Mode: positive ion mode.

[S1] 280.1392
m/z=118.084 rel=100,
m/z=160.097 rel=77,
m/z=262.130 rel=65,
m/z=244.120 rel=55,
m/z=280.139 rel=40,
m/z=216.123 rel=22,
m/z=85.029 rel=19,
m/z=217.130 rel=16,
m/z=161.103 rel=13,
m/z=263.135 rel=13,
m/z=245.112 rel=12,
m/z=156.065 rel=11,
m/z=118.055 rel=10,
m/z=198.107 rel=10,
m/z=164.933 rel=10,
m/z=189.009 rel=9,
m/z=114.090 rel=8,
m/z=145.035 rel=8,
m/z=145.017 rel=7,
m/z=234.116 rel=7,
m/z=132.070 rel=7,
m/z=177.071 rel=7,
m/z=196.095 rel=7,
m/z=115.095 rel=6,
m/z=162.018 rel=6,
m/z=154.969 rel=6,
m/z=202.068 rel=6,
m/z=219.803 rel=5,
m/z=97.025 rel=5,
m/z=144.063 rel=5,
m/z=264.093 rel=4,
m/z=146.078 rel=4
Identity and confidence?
Likely formula C11H21NO7 ([M+H]+, ion C11H22NO7+). Confidence 0.94. Eluted at 0.4 min.
Structure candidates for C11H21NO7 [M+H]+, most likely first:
- CC(C)C(NC(C=O)C(O)C(O)C(O)CO)C(=O)O (18%)
- CC(C)C(NC1OC(CO)C(O)C(O)C1O)C(=O)O (17%)
- N-(1-deoxy-fructopyranos-1-yl)-valine betaine, CC(C)C(NCC1(O)OCC(O)C(O)C1O)C(=O)O (4%)
- N-(1-Deoxy-1-fructosyl)valine, CC(C)C(NCC1(O)OC(CO)C(O)C1O)C(=O)O (3%)
- other (58%)
Peak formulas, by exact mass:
- 85.029: C4H5O2+
- 114.090: C6H12NO+
- 118.084: C5H12NO2+
- 160.097: C7H14NO3+
- 196.095: C10H14NO3+ (loss of CH8O4)
- 202.068: C8H12NO5+ (loss of C3H10O2)
- 216.123: C10H18NO4+ (loss of CH2O2 + H2O)
- 244.120: C11H18NO5+ (loss of 2 H2O)
- 262.130: C11H20NO6+ (loss of H2O)
- 280.139: precursor

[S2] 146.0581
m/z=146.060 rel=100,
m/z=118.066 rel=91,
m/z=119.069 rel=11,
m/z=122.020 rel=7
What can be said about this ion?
Composition C9H8NO+; not identified further. Confidence 1.00. Eluted at 1.4 min.
Peak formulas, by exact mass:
- 118.066: C8H8N+ (loss of CO)
- 146.060: precursor

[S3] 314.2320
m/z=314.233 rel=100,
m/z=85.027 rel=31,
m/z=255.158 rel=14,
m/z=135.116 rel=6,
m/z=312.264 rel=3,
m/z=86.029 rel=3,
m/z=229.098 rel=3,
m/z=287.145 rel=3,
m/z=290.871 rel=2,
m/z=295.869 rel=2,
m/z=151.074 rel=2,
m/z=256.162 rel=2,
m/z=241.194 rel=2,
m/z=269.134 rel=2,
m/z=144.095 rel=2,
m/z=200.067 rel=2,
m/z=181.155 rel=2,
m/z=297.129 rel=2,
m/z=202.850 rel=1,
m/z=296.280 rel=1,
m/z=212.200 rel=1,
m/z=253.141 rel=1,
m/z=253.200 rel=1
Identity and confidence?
Composition C17H32NO4+; not identified further. Likely class: Fatty Acyls. Confidence 0.95. Eluted at 3.3 min.
Peak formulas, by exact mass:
- 85.027: C4H5O2+
- 135.116: C10H15+
- 151.074: C9H11O2+
- 212.200: C13H26NO+
- 255.158: C14H23O4+ (loss of C3H9N)
- 314.233: precursor

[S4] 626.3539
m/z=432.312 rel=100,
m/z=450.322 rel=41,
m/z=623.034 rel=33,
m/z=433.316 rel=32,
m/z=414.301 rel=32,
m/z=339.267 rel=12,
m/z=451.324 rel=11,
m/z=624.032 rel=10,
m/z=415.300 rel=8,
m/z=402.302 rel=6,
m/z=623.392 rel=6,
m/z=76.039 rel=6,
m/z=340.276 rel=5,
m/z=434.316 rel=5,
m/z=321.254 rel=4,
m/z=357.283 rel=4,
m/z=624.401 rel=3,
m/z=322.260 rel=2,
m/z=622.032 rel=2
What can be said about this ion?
Likely formula C32H51NO11 ([M+H]+, ion C32H52NO11+). Confidence 0.98. Eluted at 3.4 min.
Structure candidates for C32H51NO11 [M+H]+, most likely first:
- Glycochenodeoxycholic acid 3-glucuronide, CC(CCC(=O)NCC(=O)O)C1CCC2C3C(O)CC4CC(OC5OC(C(=O)O)C(O)C(O)C5O)CCC4(C)C3CCC12C (24%)
- CC(CCC(=O)NCC(=O)O)C1CCC2C3CCC4CC(OC5OC(C(=O)O)C(O)C(O)C5O)CCC4(C)C3CC(O)C12C (in silico) (5%)
- other (71%)
Peak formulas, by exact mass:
- 76.039: C2H6NO2+
- 321.254: C24H33+
- 339.267: C24H35O+
- 402.302: C25H40NO3+
- 414.301: C26H40NO3+
- 432.312: C26H42NO4+
- 450.322: C26H44NO5+

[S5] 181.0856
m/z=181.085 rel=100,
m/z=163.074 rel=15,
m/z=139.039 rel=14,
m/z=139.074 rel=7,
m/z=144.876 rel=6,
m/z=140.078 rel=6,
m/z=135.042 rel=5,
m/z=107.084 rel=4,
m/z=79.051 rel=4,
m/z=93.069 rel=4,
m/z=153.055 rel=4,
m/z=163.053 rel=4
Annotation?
Likely formula C10H12O3 ([M+H]+, ion C10H13O3+). Confidence 0.92. Eluted at 3.4 min.
Structure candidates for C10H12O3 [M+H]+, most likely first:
- 2-methyl-3,6,7,8-tetrahydro-2H-chromene-4,5-dione, CC1CC(=O)C2=C(CCCC2=O)O1 (10%)
- C=C1C(=O)CC2OC(=O)C1C2(C)C (4%)
- other (86%)
Peak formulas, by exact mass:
- 93.069: C7H9+ (loss of C3H4O3)
- 107.084: C8H11+ (loss of C2H2O3)
- 139.039: C7H7O3+ (loss of C3H6)
- 139.074: C8H11O2+ (loss of C2H2O)
- 153.055: C8H9O3+ (loss of C2H4)
- 163.074: C10H11O2+ (loss of H2O)
- 181.085: precursor

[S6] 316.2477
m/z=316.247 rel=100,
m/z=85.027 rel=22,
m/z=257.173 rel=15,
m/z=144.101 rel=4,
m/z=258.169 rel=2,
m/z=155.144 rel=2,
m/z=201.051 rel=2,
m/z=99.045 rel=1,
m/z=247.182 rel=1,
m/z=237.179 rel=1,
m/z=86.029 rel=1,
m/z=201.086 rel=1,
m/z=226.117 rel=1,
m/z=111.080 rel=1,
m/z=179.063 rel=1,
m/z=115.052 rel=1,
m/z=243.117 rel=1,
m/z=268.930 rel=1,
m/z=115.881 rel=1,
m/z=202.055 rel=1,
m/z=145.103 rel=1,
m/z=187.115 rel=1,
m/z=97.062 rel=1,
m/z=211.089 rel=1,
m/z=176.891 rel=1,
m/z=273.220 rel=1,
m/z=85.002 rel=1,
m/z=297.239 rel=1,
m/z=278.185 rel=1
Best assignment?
Fragments are those of a acylcarnitine. Mass fits CAR 10:0, C17H33NO4, as [M+H]+. Eluted at 3.5 min.
Peak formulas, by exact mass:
- 85.027: C4H5O2+
- 99.045: C5H7O2+
- 111.080: C7H11O+
- 144.101: C7H14NO2+
- 155.144: C10H19O+
- 257.173: C14H25O4+ (loss of C3H9N)
- 258.169: C13H24NO4+ (loss of C4H10)
- 316.247: precursor

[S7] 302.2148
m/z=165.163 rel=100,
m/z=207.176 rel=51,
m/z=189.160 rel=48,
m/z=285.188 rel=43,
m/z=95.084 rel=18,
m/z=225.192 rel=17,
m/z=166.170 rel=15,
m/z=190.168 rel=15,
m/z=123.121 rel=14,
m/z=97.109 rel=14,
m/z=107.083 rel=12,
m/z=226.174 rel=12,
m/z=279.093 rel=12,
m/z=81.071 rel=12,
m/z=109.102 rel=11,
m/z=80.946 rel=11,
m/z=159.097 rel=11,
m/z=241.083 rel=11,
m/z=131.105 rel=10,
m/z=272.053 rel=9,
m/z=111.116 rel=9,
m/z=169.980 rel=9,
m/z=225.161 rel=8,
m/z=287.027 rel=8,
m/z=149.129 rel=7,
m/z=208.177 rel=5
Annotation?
Composition C16H32NO2S+; not identified further. Confidence 0.97. Eluted at 3.8 min.
Peak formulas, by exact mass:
- 81.071: C6H9+
- 95.084: C7H11+
- 109.102: C8H13+
- 111.116: C8H15+
- 131.105: C7H15O2+
- 165.163: C12H21+
- 207.176: C14H23O+ (loss of C2H9NOS)
- 285.188: C16H29O2S+ (loss of NH3)

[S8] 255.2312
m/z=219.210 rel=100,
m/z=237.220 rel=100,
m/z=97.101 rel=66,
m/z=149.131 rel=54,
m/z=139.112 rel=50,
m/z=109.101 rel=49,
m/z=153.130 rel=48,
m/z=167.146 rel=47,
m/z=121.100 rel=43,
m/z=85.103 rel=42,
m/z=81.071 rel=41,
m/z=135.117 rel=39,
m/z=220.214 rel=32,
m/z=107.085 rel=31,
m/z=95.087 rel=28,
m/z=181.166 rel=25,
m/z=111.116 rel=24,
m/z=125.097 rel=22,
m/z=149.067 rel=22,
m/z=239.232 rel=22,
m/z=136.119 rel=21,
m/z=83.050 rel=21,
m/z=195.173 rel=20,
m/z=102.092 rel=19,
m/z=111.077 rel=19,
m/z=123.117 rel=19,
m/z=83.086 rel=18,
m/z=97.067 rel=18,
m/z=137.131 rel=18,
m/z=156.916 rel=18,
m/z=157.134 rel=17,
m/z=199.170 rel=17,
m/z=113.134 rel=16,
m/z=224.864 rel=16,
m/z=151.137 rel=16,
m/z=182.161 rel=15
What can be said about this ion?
Composition C16H31O2+; not identified further. Confidence 1.00. Eluted at 5.2 min.
Peak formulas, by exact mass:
- 81.071: C6H9+
- 83.050: C5H7O+
- 83.086: C6H11+
- 85.103: C6H13+
- 95.087: C7H11+
- 97.101: C7H13+
- 107.085: C8H11+
- 109.101: C8H13+
- 111.116: C8H15+
- 121.100: C9H13+
- 123.117: C9H15+
- 125.097: C8H13O+
- 135.117: C10H15+
- 137.131: C10H17+
- 139.112: C9H15O+
- 195.173: C13H23O+ (loss of C3H8O)
- 199.170: C12H23O2+ (loss of C4H8)
- 219.210: C16H27+ (loss of 2 H2O)
- 237.220: C16H29O+ (loss of H2O)

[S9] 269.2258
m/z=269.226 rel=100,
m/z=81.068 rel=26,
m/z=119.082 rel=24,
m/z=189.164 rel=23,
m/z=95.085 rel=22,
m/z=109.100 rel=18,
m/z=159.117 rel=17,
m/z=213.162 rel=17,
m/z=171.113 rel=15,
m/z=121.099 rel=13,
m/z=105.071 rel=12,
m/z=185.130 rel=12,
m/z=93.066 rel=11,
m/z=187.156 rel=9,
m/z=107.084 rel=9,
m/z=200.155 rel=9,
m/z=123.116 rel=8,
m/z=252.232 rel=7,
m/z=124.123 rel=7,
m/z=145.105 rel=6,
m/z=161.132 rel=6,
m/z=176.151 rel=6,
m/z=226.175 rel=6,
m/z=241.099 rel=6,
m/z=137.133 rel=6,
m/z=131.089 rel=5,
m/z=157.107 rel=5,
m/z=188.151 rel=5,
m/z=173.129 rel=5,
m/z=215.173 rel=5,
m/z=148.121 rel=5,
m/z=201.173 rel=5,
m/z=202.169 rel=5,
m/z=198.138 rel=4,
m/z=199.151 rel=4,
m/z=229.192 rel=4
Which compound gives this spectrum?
Composition C20H29+; not identified further. Confidence 0.90. Eluted at 5.2 min.
Peak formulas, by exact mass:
- 81.068: C6H9+
- 95.085: C7H11+
- 107.084: C8H11+
- 109.100: C8H13+
- 121.099: C9H13+
- 123.116: C9H15+
- 137.133: C10H17+
- 159.117: C12H15+
- 161.132: C12H17+
- 185.130: C14H17+ (loss of C6H12)
- 189.164: C14H21+ (loss of C6H8)
- 213.162: C16H21+ (loss of C4H8)
- 269.226: precursor

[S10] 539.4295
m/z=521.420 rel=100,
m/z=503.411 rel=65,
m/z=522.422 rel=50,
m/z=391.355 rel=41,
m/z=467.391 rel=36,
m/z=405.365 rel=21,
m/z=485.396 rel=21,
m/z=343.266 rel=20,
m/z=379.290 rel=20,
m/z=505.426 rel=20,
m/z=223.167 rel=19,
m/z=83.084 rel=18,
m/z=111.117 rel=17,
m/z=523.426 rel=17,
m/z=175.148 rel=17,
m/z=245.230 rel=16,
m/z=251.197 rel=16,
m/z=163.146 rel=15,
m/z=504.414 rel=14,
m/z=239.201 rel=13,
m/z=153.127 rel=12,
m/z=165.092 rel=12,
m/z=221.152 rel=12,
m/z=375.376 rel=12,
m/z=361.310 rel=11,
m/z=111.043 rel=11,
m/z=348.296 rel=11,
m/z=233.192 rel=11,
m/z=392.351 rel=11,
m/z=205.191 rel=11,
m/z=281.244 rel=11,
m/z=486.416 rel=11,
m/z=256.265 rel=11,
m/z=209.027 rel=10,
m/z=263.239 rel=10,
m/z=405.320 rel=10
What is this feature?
Best ion formula, uncertain: C32H59O6+. Confidence 0.54. Eluted at 5.4 min.
Structure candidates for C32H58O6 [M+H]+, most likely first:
- 13,20-dioxodotriacontanedioic acid, O=C(O)CCCCCCCCCCCC(=O)CCCCCCC(=O)CCCCCCCCCCCC(=O)O (21%)
- other (79%)
Peak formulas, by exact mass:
- 83.084: C6H11+
- 111.043: C6H7O2+
- 111.117: C8H15+
- 153.127: C10H17O+
- 163.146: C12H19+
- 175.148: C13H19+
- 221.152: C14H21O2+
- 223.167: C14H23O2+
- 239.201: C15H27O2+
- 251.197: C16H27O2+
- 263.239: C18H31O+
- 281.244: C18H33O2+
- 361.310: C24H41O2+
- 391.355: C26H47O2+
- 405.320: C22H45O6+
- 467.391: C32H51O2+ (loss of H8O4)
- 485.396: C32H53O3+ (loss of 3 H2O)
- 503.411: C32H55O4+ (loss of 2 H2O)
- 521.420: C32H57O5+ (loss of H2O)

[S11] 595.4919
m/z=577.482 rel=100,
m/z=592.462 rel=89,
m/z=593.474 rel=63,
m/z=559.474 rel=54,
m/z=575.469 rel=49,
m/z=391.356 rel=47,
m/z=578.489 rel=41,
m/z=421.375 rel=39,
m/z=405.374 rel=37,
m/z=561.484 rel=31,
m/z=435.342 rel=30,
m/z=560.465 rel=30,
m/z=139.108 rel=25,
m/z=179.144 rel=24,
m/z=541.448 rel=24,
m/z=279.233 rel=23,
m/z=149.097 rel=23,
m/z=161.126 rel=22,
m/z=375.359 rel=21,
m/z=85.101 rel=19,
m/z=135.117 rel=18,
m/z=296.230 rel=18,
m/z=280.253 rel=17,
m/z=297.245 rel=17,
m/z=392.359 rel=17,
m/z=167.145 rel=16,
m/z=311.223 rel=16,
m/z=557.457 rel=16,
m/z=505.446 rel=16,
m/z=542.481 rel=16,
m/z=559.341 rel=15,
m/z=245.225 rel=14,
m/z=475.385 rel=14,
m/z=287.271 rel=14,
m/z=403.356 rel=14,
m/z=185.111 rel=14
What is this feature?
Best ion formula, uncertain: C36H67O6+. Confidence 0.54. Eluted at 5.7 min.
Peak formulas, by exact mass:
- 85.101: C6H13+
- 135.117: C10H15+
- 149.097: C10H13O+
- 179.144: C12H19O+
- 245.225: C18H29+
- 279.233: C18H31O2+
- 287.271: C21H35+
- 311.223: C18H31O4+
- 375.359: C26H47O+
- 391.356: C26H47O2+
- 403.356: C27H47O2+
- 405.374: C27H49O2+
- 435.342: C27H47O4+
- 505.446: C29H61O6+ (loss of C7H6)
- 541.448: C32H61O6+ (loss of C4H6)
- 559.474: C36H63O4+ (loss of 2 H2O)
- 577.482: C36H65O5+ (loss of H2O)

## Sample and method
Organism or sample type: Homo sapiens
Instrument: maXis
Data set: DrugMetabolism
